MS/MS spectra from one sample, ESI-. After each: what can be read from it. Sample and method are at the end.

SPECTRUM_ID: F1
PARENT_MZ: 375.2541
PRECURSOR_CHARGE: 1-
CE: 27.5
74.9906[27]
81.0345[22]
109.0294[32]
110.0373[40]
124.0166[119] = C6H4O3-•
137.0246[52] = C7H5O3-
137.0607[44] = C8H9O2-
138.0324[104] = C7H6O3-•
152.0116[45]
159.0846[96]
166.0270[49]
180.0423[27]
209.0128[22]
265.1802[22]
277.0761[27]
279.1965[81] = C17H27O3-
291.0909[868]
292.0916[100]
293.1758[468] = C17H25O4-
294.1793[45]
307.1913[999] = C18H27O4-
308.1945[55]
332.2346[22]
333.2430[565] = C21H33O3-
334.2122[54]
334.2498[47]
359.1533[922]
360.1555[138]
Assignment: Ion formula C23H35O4-; adduct and structure open.

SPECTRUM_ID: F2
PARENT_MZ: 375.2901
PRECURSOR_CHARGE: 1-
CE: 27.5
55.0188[96] = C3H3O-
59.0137[24]
81.0345[124] = C5H5O-
95.0504[45] = C6H7O-
121.0659[33] = C8H9O-
122.0373[29]
123.0452[23]
125.0243[29]
136.0528[37]
137.0252[20]
137.0608[373] = C8H9O2-
138.0321[31]
149.0607[27]
165.0556[231] = C9H9O3-
205.1598[54] = C14H21O-
217.0025[26]
247.1699[40] = C16H23O2-
261.1857[810] = C17H25O2-
262.1891[84]
263.1643[72]
277.1819[41] = C17H25O3-
293.1762[155]
315.2325[115] = C21H31O2-
333.2432[486] = C21H33O3-
334.2481[46]
347.2593[36] = C22H35O3-
357.2795[172] = C24H37O2-
375.2905[999] = C24H39O3- (precursor)
Assignment: Likely formula C24H40O3 ([M-H]-, ion C24H39O3-).
Chance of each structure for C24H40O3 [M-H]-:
  CCCCCCC(O)CC=CCCCCCCCc1cc(O)c(C)c(O)c1 (in silico), p=0.13
  something else, p=0.87

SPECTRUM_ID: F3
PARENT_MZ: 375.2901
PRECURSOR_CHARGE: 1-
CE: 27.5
122.0373[999] = C7H6O2-•
123.0402[33]
137.0608[797] = C8H9O2-
138.0645[28]
289.2170[84] = C19H29O2-
293.1759[22]
317.2118[196] = C20H29O3-
318.2157[23]
375.2904[217] = C24H39O3- (precursor)
Assignment: Likely formula C24H40O3 ([M-H]-, ion C24H39O3-).
Chance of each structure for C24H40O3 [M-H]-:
  CCCCCCCCCCCCCCCC(=O)Cc1cc(O)cc(OC)c1 (in silico), p=0.14
  something else, p=0.86

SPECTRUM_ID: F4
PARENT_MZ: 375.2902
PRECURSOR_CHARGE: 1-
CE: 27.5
81.0345[321] = C5H5O-
137.0609[999] = C8H9O2-
138.0643[41]
293.1757[44]
375.2903[895] = C24H39O3- (precursor)
Assignment: Likely formula C24H40O3 ([M-H]-, ion C24H39O3-).

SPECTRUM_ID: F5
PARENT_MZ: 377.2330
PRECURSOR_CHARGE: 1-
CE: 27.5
153.0193[97] = C7H5O4-
293.1757[42] = C17H25O4-
319.1913[198] = C19H27O4-
320.1989[999] = C19H28O4-•
321.2024[97]
362.2095[79]
377.2329[189] = C22H33O5- (precursor)
Assignment: Ion formula C22H33O5-; adduct and structure open.

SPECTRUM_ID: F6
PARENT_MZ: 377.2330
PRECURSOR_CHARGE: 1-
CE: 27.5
59.0136[15] = C2H3O2-
61.9881[35]
68.9980[16] = C3HO2-
75.0088[58] = C2H3O3-
81.0343[16] = C5H5O-
122.0373[17]
123.0085[20]
123.0452[47] = C7H7O2-
263.2373[33] = C18H31O-
265.1438[40] = C15H21O4-
279.1605[26] = C16H23O4-
287.1270[20]
287.2378[127] = C20H31O-
289.2185[18]
293.1762[68] = C17H25O4-
295.2279[18] = C18H31O3-
305.2496[52] = C20H33O2-
315.2325[28] = C21H31O2-
319.1906[19] = C19H27O4-
320.1985[23]
331.2273[312] = C21H31O3-
332.2299[24]
333.2422[19]
334.2470[33]
335.2228[31] = C20H31O4-
349.2373[163]
359.2224[93] = C22H31O4-
377.2327[999] = C22H33O5- (precursor)
Assignment: Ion formula C22H33O5-; adduct and structure open.

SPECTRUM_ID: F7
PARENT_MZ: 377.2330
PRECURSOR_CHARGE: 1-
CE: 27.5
68.9982[68] = C3HO2-
111.0088[164] = C5H3O3-
137.9960[127]
139.0037[773]
152.0113[32]
195.1754[170] = C13H23O-
251.1648[132] = C15H23O3-
253.1445[26]
277.1804[26]
279.1600[999] = C16H23O4-
279.1912[33]
280.1661[143]
295.1555[118] = C16H23O5-
377.2346[288] = C22H33O5- (precursor)
Assignment: Ion formula C22H33O5-; adduct and structure open.

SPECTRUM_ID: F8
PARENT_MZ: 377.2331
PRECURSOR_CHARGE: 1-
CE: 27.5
99.9257[72]
116.9286[77]
136.0528[46]
149.0245[136] = C8H5O3-
163.0398[34]
164.0477[87]
192.0424[30]
293.1752[104] = C17H25O4-
305.2122[88] = C19H29O3-
315.1959[25]
319.1918[127] = C19H27O4-
320.1988[227] = C19H28O4-•
333.2069[974] = C20H29O4-
334.2108[106]
377.2329[999] = C22H33O5- (precursor)
Assignment: Ion formula C22H33O5-; adduct and structure open.

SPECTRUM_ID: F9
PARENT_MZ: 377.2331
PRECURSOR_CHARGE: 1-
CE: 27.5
108.0217[46]
109.0296[28]
121.0295[20]
122.0375[68]
123.0088[20]
137.0244[58] = C7H5O3-
138.0322[50]
150.0325[26]
151.0401[88] = C8H7O3-
291.1964[363] = C18H27O3-
292.1992[31]
303.1958[25]
304.2040[28]
319.1912[999] = C19H27O4-
320.1982[507]
321.2020[42]
334.2147[161] = C20H30O4-•
335.2223[568] = C20H31O4-
336.2260[63]
345.2086[21]
347.2225[57] = C21H31O4-
377.2329[658] = C22H33O5- (precursor)
Assignment: Ion formula C22H33O5-; adduct and structure open.

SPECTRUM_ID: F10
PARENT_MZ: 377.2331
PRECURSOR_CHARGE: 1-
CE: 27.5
59.0137[17] = C2H3O2-
61.9884[36]
93.0344[50] = C6H5O-
108.0217[181] = C6H4O2-•
109.0299[46] = C6H5O2-
121.0294[89] = C7H5O2-
123.0451[187] = C7H7O2-
136.0165[43] = C7H4O3-•
137.0244[230] = C7H5O3-
138.0323[64] = C7H6O3-•
151.0399[150] = C8H7O3-
153.0557[165] = C8H9O3-
165.0196[18] = C8H5O4-
225.1849[37]
233.1541[15] = C15H21O2-
241.1810[29] = C14H25O3-
291.1960[42] = C18H27O3-
293.1759[33] = C17H25O4-
317.2125[49] = C20H29O3-
319.1912[153] = C19H27O4-
320.1978[73]
333.2050[16]
334.2131[37]
335.2224[141] = C20H31O4-
345.2057[51]
347.2228[18] = C21H31O4-
362.2093[19]
377.2329[999] = C22H33O5- (precursor)
Assignment: Ion formula C22H33O5-; adduct and structure open.

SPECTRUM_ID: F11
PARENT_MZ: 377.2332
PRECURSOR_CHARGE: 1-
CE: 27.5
108.0215[29]
121.0298[26]
122.0375[54]
137.0244[49] = C7H5O3-
138.0322[43]
150.0321[29]
151.0402[75] = C8H7O3-
291.1968[268] = C18H27O3-
292.1994[24]
304.2038[23]
319.1911[999] = C19H27O4-
320.1979[369]
321.2040[35]
334.2148[165] = C20H30O4-•
335.2224[518] = C20H31O4-
336.2259[43]
345.2072[27]
347.2223[26]
377.2328[739] = C22H33O5- (precursor)
Assignment: Ion formula C22H33O5-; adduct and structure open.

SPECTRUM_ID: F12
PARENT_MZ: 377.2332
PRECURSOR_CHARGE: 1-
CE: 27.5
57.0344[94] = C3H5O-
81.0345[41] = C5H5O-
83.0138[136] = C4H3O2-
123.0452[117] = C7H7O2-
125.0244[999] = C6H5O3-
126.0279[27]
146.0251[20]
165.0557[42] = C9H9O3-
251.2014[62] = C16H27O2-
331.2591[21]
335.2506[35]
360.2502[22]
Assignment: Ion formula C22H33O5-; adduct and structure open.

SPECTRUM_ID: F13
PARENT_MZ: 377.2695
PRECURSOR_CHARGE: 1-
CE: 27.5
81.0345[317] = C5H5O-
123.0452[999] = C7H7O2-
124.0485[35]
149.0606[20]
319.1909[24]
377.2721[53] = C23H37O4- (precursor)
Assignment: Likely formula C23H38O4 ([M-H]-, ion C23H37O4-). Class: Fatty Acyls.
Chance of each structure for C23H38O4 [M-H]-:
  CCCCC(O)CCCCCCCCCCC(=O)Cc1cc(O)cc(O)c1 (in silico), p=0.19
  CCC(O)CCCCCCCCCCCCC(=O)Cc1cc(O)cc(O)c1 (in silico), p=0.03
  something else, p=0.78

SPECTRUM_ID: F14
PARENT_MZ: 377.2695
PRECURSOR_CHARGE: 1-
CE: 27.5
65.9661[32]
109.0296[125] = C6H5O2-
110.0377[31]
124.0166[189] = C6H4O3-•
137.0245[262] = C7H5O3-
138.0325[124] = C7H6O3-•
151.0406[61] = C8H7O3-
164.0279[25]
166.8898[28]
334.2508[606] = C21H34O3-•
335.2587[746] = C21H35O3-
336.2624[90]
377.2691[999] = C23H37O4- (precursor)
Assignment: Ion formula C23H37O4-; adduct and structure open.

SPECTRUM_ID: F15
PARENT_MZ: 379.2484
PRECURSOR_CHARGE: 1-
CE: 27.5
59.0138[13] = C2H3O2-
106.1071[10]
109.0291[11] = C6H5O2-
110.0374[15]
123.0089[30]
123.0454[43] = C7H7O2-
124.0166[21]
137.0244[226] = C7H5O3-
138.0311[12]
141.0193[17] = C6H5O4-
151.0400[47] = C8H7O3-
179.0351[32] = C9H7O4-
179.1072[13] = C11H15O2-
195.9490[9]
207.1030[16] = C12H15O3-
266.1863[13]
294.1794[79]
304.2050[50] = C19H28O3-•
305.2107[42]
317.2507[10]
319.2270[37] = C20H31O3-
321.2056[10]
332.2010[22]
335.2409[26]
347.2222[112] = C21H31O4-
348.2282[11]
351.2534[24] = C21H35O4-
379.2489[999] = C22H35O5- (precursor)
Assignment: Ion formula C22H35O5-; adduct and structure open.

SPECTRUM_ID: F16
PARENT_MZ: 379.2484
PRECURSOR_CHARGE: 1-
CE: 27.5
59.0138[13] = C2H3O2-
106.1071[10]
109.0291[11] = C6H5O2-
110.0374[15]
123.0089[30]
123.0454[43] = C7H7O2-
124.0166[21]
137.0244[226] = C7H5O3-
138.0311[12]
141.0193[17] = C6H5O4-
151.0400[47] = C8H7O3-
179.0351[32] = C9H7O4-
179.1072[13] = C11H15O2-
195.9490[9]
207.1030[16] = C12H15O3-
266.1863[13]
294.1794[79]
304.2050[50] = C19H28O3-•
305.2107[42]
317.2507[10]
319.2270[37] = C20H31O3-
321.2056[10]
332.2010[22]
335.2409[26]
347.2222[112] = C21H31O4-
348.2282[11]
351.2534[24] = C21H35O4-
379.2489[999] = C22H35O5- (precursor)
Assignment: Ion formula C22H35O5-; adduct and structure open.

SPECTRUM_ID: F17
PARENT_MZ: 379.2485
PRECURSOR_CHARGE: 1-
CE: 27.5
153.0193[92] = C7H5O4-
321.2069[206] = C19H29O4-
322.2146[999] = C19H30O4-•
323.2180[97]
364.2256[77]
379.2488[193] = C22H35O5- (precursor)
Assignment: Ion formula C22H35O5-; adduct and structure open.

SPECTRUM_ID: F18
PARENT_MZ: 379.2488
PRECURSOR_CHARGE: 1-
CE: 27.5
68.9981[20]
69.0345[25]
78.0111[31]
111.0087[21]
111.0815[121] = C7H11O-
139.0037[78]
195.1748[45] = C13H23O-
197.1911[39] = C13H25O-
209.1917[24]
219.1757[91] = C15H23O-
225.1864[20]
237.1860[68] = C15H25O2-
253.1817[51] = C15H25O3-
260.2153[18]
263.1651[21]
281.1758[778] = C16H25O4-
282.1790[64]
289.2538[62] = C20H33O-
295.0887[17]
307.2628[52]
335.2227[27]
363.1521[22]
379.2488[999] = C22H35O5- (precursor)
Assignment: Ion formula C22H35O5-; adduct and structure open.

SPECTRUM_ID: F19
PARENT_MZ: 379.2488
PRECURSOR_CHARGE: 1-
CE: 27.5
55.0187[35]
59.0138[585] = C2H3O2-
61.9883[39]
137.0239[21]
249.1495[100] = C15H21O3-
250.1521[21]
294.1818[25]
301.2171[113] = C20H29O2-
317.2106[33]
319.2276[999] = C20H31O3-
320.2305[111]
337.2382[60] = C20H33O4-
Assignment: Ion formula C22H35O5-; adduct and structure open.

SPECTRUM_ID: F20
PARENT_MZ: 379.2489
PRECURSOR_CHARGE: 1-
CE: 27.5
61.9874[27]
123.0452[384] = C7H7O2-
137.0245[78] = C7H5O3-
138.0308[20]
139.0388[24]
151.0400[239] = C8H7O3-
152.0480[49]
165.0557[63] = C9H9O3-
167.0348[105] = C8H7O4-
168.0429[65]
177.0560[32]
181.0504[36]
221.1172[21]
291.1960[24]
305.2120[64] = C19H29O3-
319.1914[61] = C19H27O4-
321.1705[31]
322.1782[496] = C18H26O5-•
323.1819[48]
332.1992[21]
333.2069[102] = C20H29O4-
334.2147[911] = C20H30O4-•
335.2178[97]
341.0239[36]
343.0208[27]
349.2375[64] = C21H33O4-
364.1888[73]
379.2494[999] = C22H35O5- (precursor)
Assignment: Ion formula C22H35O5-; adduct and structure open.

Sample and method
Species named by the depositors: Ardisia japonica
Instrument: Q Exactive
Study: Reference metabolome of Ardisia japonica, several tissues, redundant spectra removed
